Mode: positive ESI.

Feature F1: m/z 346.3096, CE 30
moz: 57.0709, int: 54, annotation: C4H9+;
moz: 58.0659, int: 45, annotation: C3H8N+;
moz: 74.0972, int: 169, annotation: C4H12N+;
moz: 133.0647, int: 1000, annotation: C9H9O+;
moz: 214.2523, int: 102;
moz: 346.3094, int: 297, annotation: C23H40NO+ precursor
Call: Composition C23H40NO+; not identified further. RT = 14.6 min

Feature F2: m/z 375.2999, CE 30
moz: 57.0709, int: 46, annotation: C4H9+;
moz: 58.0659, int: 174, annotation: C3H8N+;
moz: 95.0863, int: 42, annotation: C7H11+;
moz: 97.0654, int: 51, annotation: C6H9O+;
moz: 140.1441, int: 110, annotation: C9H18N+;
moz: 157.1337, int: 318, annotation: C8H17N2O+;
moz: 219.1748, int: 1000, annotation: C15H23O+;
moz: 220.1785, int: 110;
moz: 248.2028, int: 64, annotation: C16H26NO+;
moz: 291.2039, int: 53;
moz: 315.1426, int: 86;
moz: 375.3029, int: 769, annotation: C23H39N2O2+ precursor
Call: Composition C23H39N2O2+; not identified further. RT = 14.6 min

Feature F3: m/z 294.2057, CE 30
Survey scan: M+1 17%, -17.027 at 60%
moz: 57.0708, int: 59, annotation: C4H9+;
moz: 165.0547, int: 132, annotation: C9H9O3+;
moz: 171.1386, int: 45, annotation: C10H19O2+;
moz: 193.1210, int: 52;
moz: 221.1173, int: 1000, annotation: C13H17O3+ loss of C4H11N;
moz: 222.1221, int: 62;
moz: 277.1783, int: 91
Call: Ion C17H28NO3+, likely [M+NH4]+ of C17H24O3; structure open. RT = 14.1 min

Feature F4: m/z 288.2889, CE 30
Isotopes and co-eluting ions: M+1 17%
moz: 57.0708, int: 23, annotation: C4H9+;
moz: 70.0662, int: 7, annotation: C4H8N+;
moz: 71.0864, int: 18, annotation: C5H11+;
moz: 85.1018, int: 12, annotation: C6H13+;
moz: 88.0763, int: 36, annotation: C4H10NO+;
moz: 102.0552, int: 7;
moz: 106.0872, int: 121, annotation: C4H12NO2+;
moz: 107.0491, int: 10;
moz: 116.0709, int: 20;
moz: 119.0854, int: 48;
moz: 135.0802, int: 18;
moz: 226.1797, int: 6;
moz: 270.2800, int: 9, annotation: C17H36NO+ loss of H2O;
moz: 288.2896, int: 1000, annotation: C17H38NO2+ precursor
Call: Composition C17H38NO2+; not identified further. RT = 14.2 min

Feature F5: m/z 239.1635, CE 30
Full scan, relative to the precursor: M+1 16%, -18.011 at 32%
moz: 57.0709, int: 455, annotation: C4H9+;
moz: 59.0501, int: 134, annotation: C3H7O+;
moz: 69.0707, int: 115, annotation: C5H9+;
moz: 73.0402, int: 180;
moz: 83.0861, int: 120, annotation: C6H11+;
moz: 89.0602, int: 119;
moz: 95.0862, int: 258, annotation: C7H11+;
moz: 105.0334, int: 137, annotation: C7H5O+;
moz: 109.1013, int: 495, annotation: C8H13+;
moz: 121.1023, int: 73, annotation: C9H13+;
moz: 123.1178, int: 488, annotation: C9H15+;
moz: 135.1172, int: 177, annotation: C10H15+;
moz: 137.0963, int: 1000, annotation: C9H13O+;
moz: 163.0753, int: 197;
moz: 165.1632, int: 74;
moz: 179.1785, int: 124;
moz: 193.1591, int: 148, annotation: C13H21O+ loss of CH2O2;
moz: 221.1922, int: 69
Call: Ion C14H23O3+, likely [M+H]+ of C14H22O3; structure open. RT = 14.7 min

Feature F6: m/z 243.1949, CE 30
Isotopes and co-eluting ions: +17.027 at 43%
moz: 67.0553, int: 234, annotation: C5H7+;
moz: 69.0708, int: 310, annotation: C5H9+;
moz: 71.0500, int: 498, annotation: C4H7O+;
moz: 81.0708, int: 534, annotation: C6H9+;
moz: 83.0863, int: 547, annotation: C6H11+;
moz: 85.0654, int: 326, annotation: C5H9O+;
moz: 93.0708, int: 203, annotation: C7H9+;
moz: 95.0863, int: 1000, annotation: C7H11+;
moz: 97.1018, int: 372, annotation: C7H13+;
moz: 107.0860, int: 201, annotation: C8H11+;
moz: 109.1014, int: 779, annotation: C8H13+;
moz: 123.1169, int: 340, annotation: C9H15+;
moz: 133.1012, int: 256, annotation: C10H13+;
moz: 175.1491, int: 338, annotation: C13H19+ loss of CH8O3;
moz: 180.1747, int: 203;
moz: 189.1641, int: 216, annotation: C14H21+ loss of 3 H2O;
moz: 210.1856, int: 453;
moz: 226.1790, int: 563
Call: Composition C14H27O3+; not identified further. RT = 14.7 min

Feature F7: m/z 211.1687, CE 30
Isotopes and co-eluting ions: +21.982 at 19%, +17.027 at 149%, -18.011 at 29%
moz: 69.0707, int: 84, annotation: C5H9+;
moz: 73.0402, int: 132;
moz: 81.0708, int: 168, annotation: C6H9+;
moz: 83.0862, int: 130, annotation: C6H11+;
moz: 91.0551, int: 1000, annotation: C7H7+;
moz: 95.0862, int: 349, annotation: C7H11+;
moz: 105.0706, int: 95, annotation: C8H9+;
moz: 107.0859, int: 82, annotation: C8H11+;
moz: 109.1013, int: 265, annotation: C8H13+;
moz: 123.1166, int: 135, annotation: C9H15+ loss of C4H8O2;
moz: 127.0759, int: 144, annotation: C7H11O2+ loss of C6H12;
moz: 133.1011, int: 74, annotation: C10H13+ loss of C3H10O2;
moz: 135.1176, int: 101, annotation: C10H15+ loss of C3H8O2;
moz: 137.0964, int: 71, annotation: C9H13O+ loss of C4H10O;
moz: 147.1161, int: 79;
moz: 151.1491, int: 173, annotation: C11H19+ loss of C2H4O2;
moz: 168.1748, int: 270;
moz: 211.1687, int: 419, annotation: C13H23O2+ precursor
Call: Composition C13H23O2+; not identified further. RT = 14.4 min

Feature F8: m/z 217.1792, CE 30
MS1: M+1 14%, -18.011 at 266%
moz: 55.0552, int: 116, annotation: C4H7+;
moz: 57.0705, int: 149, annotation: C4H9+;
moz: 69.0708, int: 859, annotation: C5H9+;
moz: 83.0862, int: 150, annotation: C6H11+;
moz: 89.0605, int: 117;
moz: 95.0169, int: 81;
moz: 97.1017, int: 94, annotation: C7H13+;
moz: 111.1177, int: 1000, annotation: C8H15+;
moz: 125.0966, int: 181;
moz: 130.0327, int: 161;
moz: 153.0903, int: 81;
moz: 155.0694, int: 106;
moz: 171.1494, int: 136;
moz: 173.0811, int: 204;
moz: 181.1006, int: 89;
moz: 198.1505, int: 81;
moz: 199.1116, int: 111;
moz: 202.9639, int: 100
Call: Ion C12H25O3+, likely [M+H]+ of C12H24O3; structure open. RT = 14.2 min

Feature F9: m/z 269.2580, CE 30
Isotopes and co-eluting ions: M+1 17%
moz: 57.0709, int: 83, annotation: C4H9+;
moz: 61.0406, int: 142;
moz: 69.0707, int: 99, annotation: C5H9+;
moz: 71.0862, int: 41, annotation: C5H11+;
moz: 73.0402, int: 1000, annotation: C2H5N2O+;
moz: 83.0861, int: 103, annotation: C6H11+;
moz: 95.0863, int: 55, annotation: C7H11+;
moz: 97.1016, int: 92, annotation: C7H13+;
moz: 195.1016, int: 50;
moz: 226.2533, int: 52, annotation: C15H32N+ loss of HNCO;
moz: 252.2337, int: 44, annotation: C16H30NO+ loss of NH3;
moz: 269.2588, int: 645, annotation: C16H33N2O+ precursor
Call: Ion C16H33N2O+, likely [M+H]+ of C16H32N2O; structure open. RT = 14.3 min

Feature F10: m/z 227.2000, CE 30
moz: 69.0707, int: 658, annotation: C5H9+;
moz: 81.0706, int: 455, annotation: C6H9+;
moz: 83.0861, int: 572, annotation: C6H11+;
moz: 93.0705, int: 280, annotation: C7H9+;
moz: 95.0862, int: 1000, annotation: C7H11+;
moz: 97.1016, int: 323, annotation: C7H13+;
moz: 107.0858, int: 362, annotation: C8H11+;
moz: 109.1013, int: 789, annotation: C8H13+;
moz: 111.0809, int: 399, annotation: C7H11O+;
moz: 121.1009, int: 608, annotation: C9H13+;
moz: 123.1178, int: 336, annotation: C9H15+;
moz: 135.1174, int: 713;
moz: 149.1335, int: 885, annotation: C11H17+ loss of C3H10O2;
moz: 151.1487, int: 900, annotation: C11H19+ loss of C3H8O2;
moz: 153.1278, int: 540, annotation: C10H17O+ loss of C4H10O;
moz: 163.1483, int: 301, annotation: C12H19+ loss of C2H8O2;
moz: 180.1746, int: 453;
moz: 191.1784, int: 395
Call: Ion C14H27O2+, likely [M+H]+ of C14H26O2; structure open. RT = 13.8 min

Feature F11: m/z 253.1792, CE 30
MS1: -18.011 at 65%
moz: 57.0709, int: 233, annotation: C4H9+;
moz: 69.0707, int: 49, annotation: C5H9+;
moz: 71.0863, int: 55, annotation: C5H11+;
moz: 81.0707, int: 55, annotation: C6H9+;
moz: 95.0863, int: 110, annotation: C7H11+;
moz: 98.9845, int: 265;
moz: 107.0859, int: 49, annotation: C8H11+;
moz: 109.1014, int: 70, annotation: C8H13+;
moz: 121.1011, int: 48, annotation: C9H13+;
moz: 123.1166, int: 56, annotation: C9H15+;
moz: 141.0548, int: 391, annotation: C7H9O3+;
moz: 154.0506, int: 59;
moz: 179.1062, int: 106;
moz: 197.1173, int: 1000, annotation: C11H17O3+ loss of C4H8;
moz: 198.1214, int: 42
Call: Ion C15H25O3+, likely [M+H]+ of C15H24O3; structure open. RT = 14.2 min

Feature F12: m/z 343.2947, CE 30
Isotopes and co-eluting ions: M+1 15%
moz: 240.2333, int: 1000, annotation: C15H30NO+;
moz: 241.2360, int: 87
Call: Composition C19H39N2O3+; not identified further. Likely class: Carboxylic acids and derivatives. RT = 14.9 min

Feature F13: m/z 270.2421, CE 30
moz: 55.0552, int: 216, annotation: C4H7+;
moz: 57.0709, int: 467, annotation: C4H9+;
moz: 67.0552, int: 256, annotation: C5H7+;
moz: 69.0706, int: 667, annotation: C5H9+;
moz: 71.0500, int: 330, annotation: C4H7O+;
moz: 73.0402, int: 424;
moz: 81.0705, int: 628, annotation: C6H9+;
moz: 83.0861, int: 777, annotation: C6H11+;
moz: 85.0654, int: 263, annotation: C5H9O+;
moz: 95.0861, int: 1000, annotation: C7H11+;
moz: 97.1015, int: 591, annotation: C7H13+;
moz: 109.1012, int: 597, annotation: C8H13+;
moz: 111.1175, int: 371, annotation: C8H15+;
moz: 121.1012, int: 415, annotation: C9H13+;
moz: 123.1165, int: 492, annotation: C9H15+;
moz: 135.1173, int: 327, annotation: C10H15+;
moz: 217.1944, int: 314;
moz: 235.2070, int: 233, annotation: C16H27O+ loss of H2O + NH3
Call: Composition C16H32NO2+; not identified further. RT = 15.1 min

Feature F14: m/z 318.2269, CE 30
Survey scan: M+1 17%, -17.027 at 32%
moz: 69.0707, int: 486, annotation: C5H9+;
moz: 71.0863, int: 352, annotation: C5H11+;
moz: 81.0707, int: 519, annotation: C6H9+;
moz: 95.0863, int: 601, annotation: C7H11+;
moz: 97.0654, int: 446, annotation: C6H9O+;
moz: 99.0443, int: 387, annotation: C5H7O2+;
moz: 101.0603, int: 721, annotation: C5H9O2+;
moz: 109.1014, int: 559, annotation: C8H13+;
moz: 111.0444, int: 794, annotation: C6H7O2+;
moz: 113.0602, int: 558, annotation: C6H9O2+;
moz: 121.1024, int: 337, annotation: C9H13+;
moz: 129.0548, int: 1000, annotation: C6H9O3+;
moz: 135.1176, int: 331, annotation: C10H15+;
moz: 137.0964, int: 377, annotation: C9H13O+;
moz: 153.1281, int: 672, annotation: C10H17O+;
moz: 171.1388, int: 484, annotation: C10H19O2+;
moz: 237.1867, int: 519, annotation: C15H25O2+ loss of CH7NO3;
moz: 282.2624, int: 611
Call: Composition C16H32NO5+; not identified further. RT = 14.0 min

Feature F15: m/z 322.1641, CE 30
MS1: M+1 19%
moz: 57.0705, int: 51, annotation: C4H9+;
moz: 69.0707, int: 111, annotation: C5H9+;
moz: 71.0045, int: 44;
moz: 81.0707, int: 64, annotation: C6H9+;
moz: 93.0708, int: 45, annotation: C7H9+;
moz: 95.0863, int: 43, annotation: C7H11+;
moz: 97.1017, int: 46, annotation: C7H13+;
moz: 120.0449, int: 149, annotation: C7H6NO+;
moz: 121.1011, int: 83, annotation: C9H13+;
moz: 122.0598, int: 97, annotation: C7H8NO+;
moz: 123.0817, int: 45, annotation: C8H11O+;
moz: 138.0549, int: 124, annotation: C7H8NO2+;
moz: 139.1112, int: 216;
moz: 166.0506, int: 1000, annotation: C8H8NO3+
Call: Composition C17H24NO5+; not identified further. RT = 14.4 min

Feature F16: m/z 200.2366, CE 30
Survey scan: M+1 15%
moz: 55.0552, int: 7, annotation: C4H7+;
moz: 57.0709, int: 51, annotation: C4H9+;
moz: 69.0707, int: 17, annotation: C5H9+;
moz: 71.0863, int: 35, annotation: C5H11+;
moz: 73.0403, int: 20;
moz: 74.0972, int: 48;
moz: 75.1005, int: 7;
moz: 81.0707, int: 11;
moz: 83.0862, int: 12, annotation: C6H11+;
moz: 85.1018, int: 18, annotation: C6H13+;
moz: 95.0861, int: 13;
moz: 100.0763, int: 15;
moz: 108.9600, int: 10;
moz: 109.1014, int: 10;
moz: 114.0553, int: 8;
moz: 136.9534, int: 6;
moz: 182.1897, int: 14;
moz: 200.2382, int: 1000, annotation: C13H30N+ precursor
Call: Composition C13H30N+; not identified further. RT = 14.0 min

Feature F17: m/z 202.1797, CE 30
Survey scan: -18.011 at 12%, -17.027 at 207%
moz: 57.0709, int: 521, annotation: C4H9+;
moz: 69.0707, int: 427, annotation: C5H9+;
moz: 71.0499, int: 311, annotation: C4H7O+;
moz: 81.0707, int: 324, annotation: C6H9+;
moz: 83.0862, int: 371, annotation: C6H11+;
moz: 93.0708, int: 216, annotation: C7H9+;
moz: 95.0863, int: 352, annotation: C7H11+;
moz: 97.1017, int: 272, annotation: C7H13+;
moz: 107.0859, int: 250, annotation: C8H11+ loss of C3H13NO2;
moz: 109.1014, int: 425, annotation: C8H13+ loss of C3H11NO2;
moz: 111.0810, int: 233, annotation: C7H11O+ loss of C4H13NO;
moz: 114.0553, int: 362;
moz: 125.0966, int: 353, annotation: C8H13O+ loss of C3H11NO;
moz: 149.1322, int: 1000, annotation: C11H17+ loss of 2 H2O + NH3;
moz: 161.0967, int: 375;
moz: 167.1430, int: 685, annotation: C11H19O+ loss of H2O + NH3;
moz: 185.1548, int: 325, annotation: C11H21O2+ loss of NH3;
moz: 202.1818, int: 324, annotation: C11H24NO2+ precursor
Call: Ion C11H24NO2+, likely [M+NH4]+ of C11H20O2; structure open. RT = 14.5 min.
Structure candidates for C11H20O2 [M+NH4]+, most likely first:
- CCCCCCC1(C)CCC(=O)O1, p=0.08
- gamma-Undecalactone, CCCCCCCC1CCC(=O)O1, p=0.06
- 5-Hexyl-4-methyldihydrofuran-2(3H)-one, CCCCCCC1OC(=O)CC1C, p=0.04
- other, p=0.82

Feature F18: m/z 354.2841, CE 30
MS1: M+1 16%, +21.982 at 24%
moz: 59.0502, int: 155, annotation: C3H7O+;
moz: 87.0449, int: 98, annotation: C4H7O2+;
moz: 101.0969, int: 54, annotation: C6H13O+;
moz: 103.0757, int: 1000, annotation: C5H11O2+;
moz: 119.0706, int: 50, annotation: C5H11O3+;
moz: 163.1327, int: 40, annotation: C8H19O3+
Call: Ion C17H40NO6+, likely [M+NH4]+ of C17H36O6; structure open. Likely class: Organooxygen compounds. RT = 14.9 min.
Structure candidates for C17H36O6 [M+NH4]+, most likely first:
- CCCCOCCOCCOCOCCOCCOCCCC, p=0.42
- other, p=0.58

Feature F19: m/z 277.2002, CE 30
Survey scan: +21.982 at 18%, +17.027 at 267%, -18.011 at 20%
moz: 171.1387, int: 1000, annotation: C10H19O2+
Call: Ion C14H29O5+, likely [M+H]+ of C14H28O5; structure open. Likely class: Fatty Acyls. RT = 14.0 min.
Structure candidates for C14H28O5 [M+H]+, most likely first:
- 2-[2-(2-hydroxyethoxy)ethoxy]ethyl octanoate, CCCCCCCC(=O)OCCOCCOCCO, p=0.46
- other, p=0.54

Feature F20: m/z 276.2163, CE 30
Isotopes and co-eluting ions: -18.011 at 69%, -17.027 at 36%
moz: 57.0709, int: 414, annotation: C4H9+;
moz: 71.0863, int: 249, annotation: C5H11+;
moz: 83.0862, int: 187, annotation: C6H11+;
moz: 95.0863, int: 330, annotation: C7H11+;
moz: 97.1017, int: 183, annotation: C7H13+;
moz: 107.0859, int: 202, annotation: C8H11+;
moz: 109.1014, int: 233, annotation: C8H13+;
moz: 121.1011, int: 223, annotation: C9H13+;
moz: 139.1113, int: 185, annotation: C9H15O+;
moz: 171.1027, int: 186;
moz: 177.1648, int: 674, annotation: C13H21+ loss of CH9NO4;
moz: 187.1493, int: 273, annotation: C14H19+ loss of H11NO4;
moz: 195.1743, int: 531, annotation: C13H23O+ loss of CH7NO3;
moz: 213.1855, int: 197, annotation: C13H25O2+ loss of CH5NO2;
moz: 235.1694, int: 250;
moz: 257.1522, int: 686;
moz: 258.1575, int: 305;
moz: 259.1913, int: 1000, annotation: C14H27O4+ loss of NH3
Call: Ion C14H30NO4+, likely [M+NH4]+ of C14H26O4; structure open. RT = 14.9 min.
Structure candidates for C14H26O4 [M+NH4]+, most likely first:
- Tetradecanedioic acid, O=C(O)CCCCCCCCCCCCC(=O)O, p=0.28
- other, p=0.72

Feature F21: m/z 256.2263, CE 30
moz: 57.0709, int: 261, annotation: C4H9+;
moz: 67.0552, int: 252, annotation: C5H7+;
moz: 69.0707, int: 820, annotation: C5H9+;
moz: 81.0707, int: 717, annotation: C6H9+;
moz: 83.0861, int: 860, annotation: C6H11+;
moz: 95.0862, int: 1000, annotation: C7H11+;
moz: 97.1017, int: 970, annotation: C7H13+;
moz: 109.1014, int: 840, annotation: C8H13+;
moz: 111.1175, int: 323, annotation: C8H15+;
moz: 121.1009, int: 444, annotation: C9H13+;
moz: 123.1165, int: 480, annotation: C9H15+;
moz: 133.1011, int: 240, annotation: C10H13+;
moz: 135.1176, int: 268, annotation: C10H15+;
moz: 137.1329, int: 335, annotation: C10H17+;
moz: 139.1129, int: 224, annotation: C9H15O+;
moz: 147.1178, int: 245;
moz: 198.2216, int: 932, annotation: C13H28N+ loss of C2H2O2;
moz: 203.1805, int: 430, annotation: C15H23+ loss of 2 H2O + NH3
Call: Composition C15H30NO2+; not identified further. RT = 14.7 min

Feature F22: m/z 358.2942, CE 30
moz: 57.0709, int: 729, annotation: C4H9+;
moz: 58.0659, int: 534;
moz: 67.0552, int: 680, annotation: C5H7+;
moz: 69.0707, int: 519, annotation: C5H9+;
moz: 74.0977, int: 508;
moz: 81.0707, int: 923, annotation: C6H9+;
moz: 83.0862, int: 481, annotation: C6H11+;
moz: 95.0863, int: 1000, annotation: C7H11+;
moz: 97.1017, int: 775, annotation: C7H13+;
moz: 109.1014, int: 918, annotation: C8H13+;
moz: 113.0967, int: 414, annotation: C7H13O+;
moz: 121.1011, int: 598, annotation: C9H13+;
moz: 123.1167, int: 585, annotation: C9H15+;
moz: 125.0967, int: 555, annotation: C8H13O+;
moz: 149.1320, int: 469;
moz: 177.1289, int: 520, annotation: C12H17O+;
moz: 240.2333, int: 660, annotation: C15H30NO+;
moz: 261.2216, int: 426, annotation: C18H29O+ loss of C2H11NO3
Call: Composition C20H40NO4+; not identified further. RT = 14.5 min

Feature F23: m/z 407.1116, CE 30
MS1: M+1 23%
moz: 229.0492, int: 54;
moz: 333.0756, int: 224;
moz: 361.1063, int: 80;
moz: 371.0904, int: 153;
moz: 389.1047, int: 1000, annotation: C23H17O6+ loss of H2O;
moz: 390.1040, int: 151
Call: Ion C23H19O7+, likely [M+H]+ of C23H18O7; structure open. Likely class: Benzene and substituted derivatives. RT = 14.2 min.
Structure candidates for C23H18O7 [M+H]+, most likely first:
- O=C(O)CCC(=O)c1ccc(Oc2ccc(Oc3ccc(C(=O)O)cc3)cc2)cc1 (in silico), p=0.19
- other, p=0.81

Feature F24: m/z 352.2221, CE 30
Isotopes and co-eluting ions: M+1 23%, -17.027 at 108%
moz: 219.1742, int: 140;
moz: 247.1708, int: 1000, annotation: C16H23O2+;
moz: 248.1723, int: 117
Call: Best formula C18H29N3O4 as [M+H]+; not identified further. RT = 14.8 min

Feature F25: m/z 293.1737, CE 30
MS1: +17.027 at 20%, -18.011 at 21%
moz: 57.0706, int: 211, annotation: C4H9+;
moz: 71.0863, int: 51, annotation: C5H11+;
moz: 87.0083, int: 218, annotation: C3H3O3+;
moz: 95.0863, int: 55, annotation: C7H11+;
moz: 109.1014, int: 63, annotation: C8H13+;
moz: 123.0817, int: 43, annotation: C8H11O+;
moz: 149.0232, int: 245, annotation: C8H5O3+;
moz: 163.1112, int: 110;
moz: 191.1057, int: 152;
moz: 209.1176, int: 110, annotation: C12H17O3+ loss of C5H8O;
moz: 219.1749, int: 1000, annotation: C15H23O+ loss of C2H2O3;
moz: 220.1785, int: 100;
moz: 237.1138, int: 389, annotation: C13H17O4+ loss of C4H8;
moz: 250.1876, int: 50;
moz: 265.1783, int: 151;
moz: 293.1751, int: 378, annotation: C17H25O4+ precursor
Call: Ion C17H25O4+, likely [M+H]+ of C17H24O4; structure open. RT = 14.4 min

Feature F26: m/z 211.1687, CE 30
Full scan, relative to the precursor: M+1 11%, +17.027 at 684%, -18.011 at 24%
moz: 57.0709, int: 147, annotation: C4H9+;
moz: 69.0705, int: 233, annotation: C5H9+;
moz: 81.0707, int: 312, annotation: C6H9+;
moz: 83.0860, int: 406, annotation: C6H11+;
moz: 85.0288, int: 495, annotation: C4H5O2+;
moz: 95.0863, int: 561, annotation: C7H11+;
moz: 97.1017, int: 304, annotation: C7H13+;
moz: 109.1012, int: 547, annotation: C8H13+;
moz: 111.0809, int: 389, annotation: C7H11O+;
moz: 123.0804, int: 189, annotation: C8H11O+ loss of C5H12O;
moz: 133.1011, int: 152, annotation: C10H13+ loss of C3H10O2;
moz: 135.1176, int: 162, annotation: C10H15+ loss of C3H8O2;
moz: 137.0959, int: 237, annotation: C9H13O+ loss of C4H10O;
moz: 151.1489, int: 355, annotation: C11H19+ loss of C2H4O2;
moz: 168.1753, int: 198;
moz: 175.1490, int: 256, annotation: C13H19+ loss of 2 H2O;
moz: 193.1590, int: 246, annotation: C13H21O+ loss of H2O;
moz: 211.1687, int: 1000, annotation: C13H23O2+ precursor
Call: Composition C13H23O2+; not identified further. RT = 14.8 min

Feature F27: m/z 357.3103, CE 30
moz: 240.2331, int: 1000, annotation: C15H30NO+;
moz: 241.2360, int: 86
Call: Composition C20H41N2O3+; not identified further. RT = 14.2 min.
Structure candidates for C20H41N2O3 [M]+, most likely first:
- CCCCCCCCCCCC(=O)NCCC[N+](C)(C)CC(=O)OC, p=0.30
- CCCCCCCCCCCC(=O)NCCC[N+](C)(C)CCC(=O)O (in silico), p=0.05
- CCCCCCCCCCCC(=O)NCCC[N+](C)(C)C(C)C(=O)O (in silico), p=0.03
- other, p=0.62

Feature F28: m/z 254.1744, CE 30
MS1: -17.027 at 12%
moz: 57.0709, int: 159, annotation: C4H9+;
moz: 61.0406, int: 56;
moz: 69.0707, int: 74, annotation: C5H9+;
moz: 73.0403, int: 534;
moz: 81.0707, int: 41, annotation: C6H9+;
moz: 83.0862, int: 68, annotation: C6H11+;
moz: 95.0863, int: 68, annotation: C7H11+;
moz: 97.1017, int: 44, annotation: C7H13+;
moz: 107.0491, int: 1000, annotation: C7H7O+;
moz: 109.1014, int: 72, annotation: C8H13+;
moz: 149.0595, int: 766;
moz: 161.0966, int: 135, annotation: C11H13O+ loss of C3H11NO2;
moz: 181.0867, int: 570, annotation: C10H13O3+ loss of C4H11N
Call: Ion C14H24NO3+, likely [M+NH4]+ of C14H20O3; structure open. RT = 13.9 min.
Structure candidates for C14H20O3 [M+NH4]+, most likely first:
- methyl 3-[4-[(2-methylpropan-2-yl)oxy]phenyl]propanoate, COC(=O)CCc1ccc(OC(C)(C)C)cc1, p=0.29
- other, p=0.71

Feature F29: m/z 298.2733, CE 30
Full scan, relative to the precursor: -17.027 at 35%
moz: 58.0660, int: 1000, annotation: C3H8N+;
moz: 95.0863, int: 42, annotation: C7H11+;
moz: 240.2326, int: 89, annotation: C15H30NO+ loss of C3H6O
Call: Composition C18H36NO2+; not identified further. RT = 14.1 min

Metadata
Source: Homo sapiens
Acquired on: Agilent 6545 QTOF
Extract: 80% methanol
Genotype: control (empty vector)
Material: breast cancer cells
Strain: MDA-MB-231
Sample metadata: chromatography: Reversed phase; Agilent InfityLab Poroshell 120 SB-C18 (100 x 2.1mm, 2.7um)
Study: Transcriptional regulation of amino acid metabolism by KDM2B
